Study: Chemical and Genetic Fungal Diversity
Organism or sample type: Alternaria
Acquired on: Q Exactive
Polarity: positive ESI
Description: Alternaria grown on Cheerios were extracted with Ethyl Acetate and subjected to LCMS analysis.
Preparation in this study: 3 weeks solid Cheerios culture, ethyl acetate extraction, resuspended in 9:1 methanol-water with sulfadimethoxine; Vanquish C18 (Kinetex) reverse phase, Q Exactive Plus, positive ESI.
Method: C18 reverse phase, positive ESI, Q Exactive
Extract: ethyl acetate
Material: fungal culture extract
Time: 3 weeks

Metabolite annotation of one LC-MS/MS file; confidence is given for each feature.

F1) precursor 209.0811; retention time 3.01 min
69.0336[4.1%](C4H5O+) 109.0285[1.2%] 120.0808[1.2%] 123.0441[0.9%] 125.0233[7.0%](C6H5O3+ (C5H8O lost)) 135.0441[2.9%](C8H7O2+ (C3H6O2 lost)) 139.0754[1.3%](C8H11O2+ (C3H2O2 lost)) 141.0547[1.2%] 149.0598[2.0%](C9H9O2+ (C2H4O2 lost)) 163.0754[1.6%](C10H11O2+ (CH2O2 lost)) 167.0340[30.6%](C8H7O4+ (C3H6 lost)) 167.0703[30.3%](C9H11O3+ (C2H2O lost)) 168.0372[1.4%] 168.0741[1.6%] 177.0547[11.4%](C10H9O3+ (CH4O lost)) 178.0580[0.7%] 181.0860[0.9%] 191.0704[8.1%](C11H11O3+ (H2O lost)) 209.0809[100.0%](C11H13O4+ precursor)
What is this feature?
Ion formula C11H13O4+; adduct and structure open.

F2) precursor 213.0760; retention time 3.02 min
57.0702[8.4%](C4H9+) 69.0335[5.7%](C4H5O+) 71.0492[2.2%] 85.0648[2.1%] 111.0441[3.5%] 127.0390[4.5%](C6H7O3+ (C4H6O2 lost)) 139.0391[6.5%](C7H7O3+ (C3H6O2 lost)) 151.0728[10.7%] 153.0546[85.0%](C8H9O3+ (C2H4O2 lost)) 154.0580[4.1%] 170.0812[2.1%] 171.0652[100.0%](C8H11O4+ (C2H2O lost)) 172.0688[4.4%] 172.0968[17.8%] 195.0653[38.3%](C10H11O4+ (H2O lost)) 195.1018[3.4%] 196.0685[2.2%] 213.0751[2.2%](C10H13O5+ precursor)
Annotation?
C10H13O5+; most likely C10H12O5 as [M+H]+. No structure assigned.
Structure candidates for C10H12O5 [M+H]+, most likely first: Asperlin, CC(=O)OC1C=CC(=O)OC1C1OC1C (0.36) | (5-oxo-4,10-dioxatricyclo[5.2.1.02,6]decan-8-yl) acetate, CC(=O)OC1CC2OC1C1C(=O)OCC21 (0.04) | CC(=O)OC1CC2OC(=O)CC2C1C=O (0.03) | none of these (0.57)

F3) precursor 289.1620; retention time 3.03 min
151.0727[72.5%] 165.0883[87.3%] 166.0928[2.6%] 195.0990[100.0%](C7H11N6O+ (C3H10O3 lost)) 196.1025[4.6%] 205.0835[68.0%](C8H9N6O+ (C2H12O3 lost)) 209.0809[2.3%] 227.1250[6.3%](C8H15N6O2+ (C2H6O2 lost)) 249.0734[37.4%] 257.1356[5.3%](C9H17N6O3+ (CH4O lost))
Identity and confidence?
C10H21N6O4+; most likely C10H20N6O4 as [M+H]+. No structure assigned. Likely class: Organooxygen compounds.
Structure candidates for C10H20N6O4 [M+H]+, most likely first: COCN(CO)c1nc(N)nc(N(COC)COC)n1 (0.50) | COCNc1nc(NCOC)nc(N(CO)COC)n1 (0.13) | none of these (0.37)

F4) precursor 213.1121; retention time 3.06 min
57.0702[11.8%](C4H9+) 69.0700[22.8%](C5H9+) 83.0492[5.1%](C5H7O+) 93.0699[9.1%](C7H9+) 111.0440[6.1%](C6H7O2+) 113.0233[23.1%](C5H5O3+) 117.0699[21.1%](C9H9+ (C2H8O4 lost)) 119.0856[5.9%](C9H11+ (C2H6O4 lost)) 121.0648[17.0%](C8H9O+ (C3H8O3 lost)) 127.0390[100.0%](C6H7O3+ (C5H10O lost)) 135.0805[7.3%](C9H11O+ (C2H6O3 lost)) 139.0390[58.4%](C7H7O3+ (C4H10O lost)) 149.0961[6.5%](C10H13O+ (CH2O2 + H2O lost)) 151.0727[36.6%] 153.0546[48.1%](C8H9O3+ (C3H8O lost)) 163.0753[22.1%](C10H11O2+ (CH6O2 lost)) 171.0652[58.9%](C8H11O4+ (C3H6 lost)) 172.0968[42.4%] 177.0910[20.9%](C11H13O2+ (2 H2O lost)) 195.0653[22.2%] 195.1016[41.0%](C11H15O3+ (H2O lost)) 213.1130[19.7%](C11H17O4+ precursor)
Annotation?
Ion formula C11H17O4+; adduct and structure open.

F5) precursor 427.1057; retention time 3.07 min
67.0544[6.8%](C5H7+) 79.0543[8.5%](C6H7+) 81.0700[23.1%](C6H9+) 95.0856[60.3%](C7H11+) 123.0441[15.4%](C7H7O2+) 123.0805[100.0%](C8H11O+) 131.0526[11.5%](C6H11OS+) 151.0390[7.7%](C8H7O3+) 167.0340[11.7%](C8H7O4+) 169.0495[12.6%](C8H9O4+) 193.0497[26.0%](C10H9O4+) 195.0289[14.8%](C9H7O5+) 205.0494[8.9%](C11H9O4+) 233.0445[9.0%](C12H9O5+) 259.0636[77.9%](C11H15O5S+) 260.0663[5.8%] 261.0396[7.6%](C13H9O6+) 273.1123[24.0%](C16H17O4+) 277.0745[6.9%](C11H17O6S+) 291.1228[42.9%](C16H19O5+) 346.1494[11.0%] 427.1010[25.1%](C19H23O9S+ precursor)
What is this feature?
C19H23O9S+; most likely C19H22O9S as [M+H]+. No structure assigned. Likely class: Macrolides and analogues.
Structure candidates for C19H22O9S [M+H]+, most likely first: CC1CCCC(S(=O)CC(=O)C(=O)O)CC(=O)c2c(O)cc(O)cc2CC(=O)O1 (in silico) (0.07) | Cyclosulfoxicurvularin, CC1CCCC2C(C(=O)c3c(O)cc(O)cc3CC(=O)O1)C(O)(C(=O)O)C[S+]2[O-] (0.05) | none of these (0.88)

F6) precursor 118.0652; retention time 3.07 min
72.0808[3.3%] 91.0543[100.0%](C7H7+ (HCN lost)) 92.0576[4.8%] 118.0652[90.6%](C8H8N+ precursor)
Best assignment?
Ion formula C8H8N+; adduct and structure open.

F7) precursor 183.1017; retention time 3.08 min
67.0180[10.4%](C4H3O+) 69.0336[7.3%](C4H5O+) 95.0856[4.3%](C7H11+ (C3H4O3 lost)) 99.0441[40.6%](C5H7O2+ (C5H8O lost)) 105.0700[3.6%] 109.0285[12.4%](C6H5O2+ (C4H10O lost)) 109.0648[5.7%](C7H9O+ (C3H6O2 lost)) 113.9637[4.0%] 122.0601[3.8%] 123.0441[10.5%](C7H7O2+ (C3H8O lost)) 123.0804[7.1%](C8H11O+ (C2H4O2 lost)) 125.0597[4.0%](C7H9O2+ (C3H6O lost)) 127.0390[12.6%](C6H7O3+ (C4H8 lost)) 137.0962[5.7%](C9H13O+ (CH2O2 lost)) 139.0754[4.4%](C8H11O2+ (C2H4O lost)) 141.0547[44.2%](C7H9O3+ (C3H6 lost)) 151.0754[100.0%](C9H11O2+ (CH4O lost)) 152.0788[6.0%] 165.0546[2.9%] 165.0910[21.0%](C10H13O2+ (H2O lost)) 167.0703[2.8%] 183.1016[67.7%](C10H15O3+ precursor)
Identity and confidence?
Ion formula C10H15O3+; adduct and structure open.

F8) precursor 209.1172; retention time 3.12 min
69.0336[10.7%](C4H5O+) 71.0492[55.7%](C4H7O+) 118.0651[6.5%] 119.0685[5.9%] 121.0648[6.6%](C8H9O+ (C4H8O2 lost)) 123.0441[7.0%](C7H7O2+ (C5H10O lost)) 125.0233[7.2%](C6H5O3+ (C6H12 lost)) 125.0597[4.8%](C7H9O2+ (C5H8O lost)) 131.0855[4.3%](C10H11+ (C2H6O3 lost)) 135.0441[4.7%](C8H7O2+ (C4H10O lost)) 137.0597[10.6%](C8H9O2+ (C4H8O lost)) 139.0754[65.9%](C8H11O2+ (C4H6O lost)) 149.0597[12.0%](C9H9O2+ (C3H8O lost)) 153.0546[4.9%](C8H9O3+ (C4H8 lost)) 163.0752[8.0%](C10H11O2+ (C2H6O lost)) 163.1114[5.3%](C11H15O+ (CH2O2 lost)) 167.0338[32.2%] 167.0702[39.3%](C9H11O3+ (C3H6 lost)) 177.0546[14.4%] 191.0701[13.3%] 191.1063[30.0%](C12H15O2+ (H2O lost)) 209.1166[100.0%](C12H17O3+ precursor)
Identity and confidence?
Ion formula C12H17O3+; adduct and structure open.
